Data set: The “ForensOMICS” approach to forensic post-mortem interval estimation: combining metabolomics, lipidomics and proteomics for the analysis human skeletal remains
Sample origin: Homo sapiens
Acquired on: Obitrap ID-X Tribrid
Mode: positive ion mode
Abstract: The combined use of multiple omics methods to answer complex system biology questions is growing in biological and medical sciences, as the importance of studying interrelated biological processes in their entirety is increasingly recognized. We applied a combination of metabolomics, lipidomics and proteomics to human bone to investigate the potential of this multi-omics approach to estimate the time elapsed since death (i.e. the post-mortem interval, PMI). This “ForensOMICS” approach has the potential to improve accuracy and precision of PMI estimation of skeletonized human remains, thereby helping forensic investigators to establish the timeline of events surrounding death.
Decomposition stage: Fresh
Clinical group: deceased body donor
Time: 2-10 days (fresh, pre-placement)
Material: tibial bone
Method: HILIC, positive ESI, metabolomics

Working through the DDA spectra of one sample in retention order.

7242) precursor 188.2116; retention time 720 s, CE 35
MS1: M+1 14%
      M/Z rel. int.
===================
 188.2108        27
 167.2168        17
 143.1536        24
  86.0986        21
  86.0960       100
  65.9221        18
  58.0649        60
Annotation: Composition C10H26N3+; not identified further. Estimated probability 1.00.
Fragment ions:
- 58.0649: C3H8N+
- 86.0960: C5H12N+
- 143.1536: C8H19N2+ (C2H7N lost)
- 188.2108: C10H26N3+ (precursor)

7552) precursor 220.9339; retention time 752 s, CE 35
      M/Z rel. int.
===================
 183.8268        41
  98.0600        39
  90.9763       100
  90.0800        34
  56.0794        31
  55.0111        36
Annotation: No annotation.

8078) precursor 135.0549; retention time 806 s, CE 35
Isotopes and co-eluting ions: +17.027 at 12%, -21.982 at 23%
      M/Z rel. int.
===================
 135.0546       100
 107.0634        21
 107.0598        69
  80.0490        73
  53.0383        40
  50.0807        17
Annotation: Composition C7H7N2O+; not identified further. Estimated probability 1.00.
Fragment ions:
- 53.0383: C4H5+ (C3H2N2O lost)
- 80.0490: C5H6N+ (C2HNO lost)
- 107.0598: C6H7N2+ (CO lost)
- 135.0546: C7H7N2O+ (precursor)

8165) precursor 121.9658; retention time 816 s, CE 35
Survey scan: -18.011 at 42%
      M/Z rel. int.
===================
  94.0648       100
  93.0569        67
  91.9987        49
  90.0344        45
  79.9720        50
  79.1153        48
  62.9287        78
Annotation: No annotation.

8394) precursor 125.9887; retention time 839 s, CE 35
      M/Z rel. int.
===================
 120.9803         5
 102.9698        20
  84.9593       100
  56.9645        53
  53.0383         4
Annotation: Unknown.

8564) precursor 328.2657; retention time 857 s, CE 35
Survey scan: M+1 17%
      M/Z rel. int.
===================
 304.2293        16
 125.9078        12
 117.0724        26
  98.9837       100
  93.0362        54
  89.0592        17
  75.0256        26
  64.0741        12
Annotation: Not annotated.

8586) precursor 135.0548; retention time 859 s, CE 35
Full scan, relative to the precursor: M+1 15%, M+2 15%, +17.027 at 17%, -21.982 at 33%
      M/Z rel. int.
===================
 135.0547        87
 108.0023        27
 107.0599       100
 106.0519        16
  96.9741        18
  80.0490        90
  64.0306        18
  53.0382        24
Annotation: Composition C7H7N2O+; not identified further. Estimated probability 1.00.
Fragment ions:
- 53.0382: C4H5+ (C3H2N2O lost)
- 64.0306: C5H4+•
- 80.0490: C5H6N+ (C2HNO lost)
- 106.0519: C6H6N2+•
- 107.0599: C6H7N2+ (CO lost)
- 135.0547: C7H7N2O+ (precursor)

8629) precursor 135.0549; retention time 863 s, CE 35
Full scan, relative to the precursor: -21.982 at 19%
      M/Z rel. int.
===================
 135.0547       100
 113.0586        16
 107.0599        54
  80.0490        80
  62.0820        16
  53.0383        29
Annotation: Composition C7H7N2O+; not identified further. Estimated probability 0.99.
Candidates, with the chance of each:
- 3,5-diaminobenzoic acid, Nc1cc(N)cc(C(=O)O)c1 as [M+H-H2O]+ (6%)
- 5,6-dihydropyrrolo[2,3-c]pyridin-7-one, O=C1NCC=C2C=CN=C12 as [M+H]+ (3%)
- 4-(1H-imidazol-5-yl)but-3-ynal, O=CCC#Cc1cnc[nH]1 as [M+H]+ (3%)
- something else (88%)
Fragment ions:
- 53.0383: C4H5+ (C3H2N2O lost)
- 80.0490: C5H6N+ (C2HNO lost)
- 107.0599: C6H7N2+ (CO lost)
- 135.0547: C7H7N2O+ (precursor)

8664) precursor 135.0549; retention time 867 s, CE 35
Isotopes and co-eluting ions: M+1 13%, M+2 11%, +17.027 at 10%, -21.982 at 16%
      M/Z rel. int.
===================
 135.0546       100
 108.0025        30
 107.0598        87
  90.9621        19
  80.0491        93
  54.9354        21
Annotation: Composition C7H7N2O+; not identified further. Estimated probability 0.99.
Candidates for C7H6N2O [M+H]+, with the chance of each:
- 3-(1-methylimidazol-4-yl)prop-2-ynal, Cn1cnc(C#CC=O)c1 (14%)
- 1,2-dihydropyrrolo[2,3-c]pyridin-3-one, O=C1CNc2cnccc21 (9%)
- 3-(5-methyl-1H-imidazol-4-yl)prop-2-ynal, Cc1[nH]cnc1C#CC=O (5%)
- something else (72%)
Fragment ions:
- 80.0491: C5H6N+ (C2HNO lost)
- 107.0598: C6H7N2+ (CO lost)
- 135.0546: C7H7N2O+ (precursor)

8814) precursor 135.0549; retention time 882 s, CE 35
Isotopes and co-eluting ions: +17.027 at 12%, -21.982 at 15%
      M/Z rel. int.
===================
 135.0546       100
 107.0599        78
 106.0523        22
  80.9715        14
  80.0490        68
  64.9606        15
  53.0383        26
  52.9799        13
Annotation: Composition C7H7N2O+; not identified further. Estimated probability 1.00.
Fragment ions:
- 53.0383: C4H5+ (C3H2N2O lost)
- 80.0490: C5H6N+ (C2HNO lost)
- 106.0523: C6H6N2+•
- 107.0599: C6H7N2+ (CO lost)
- 135.0546: C7H7N2O+ (precursor)
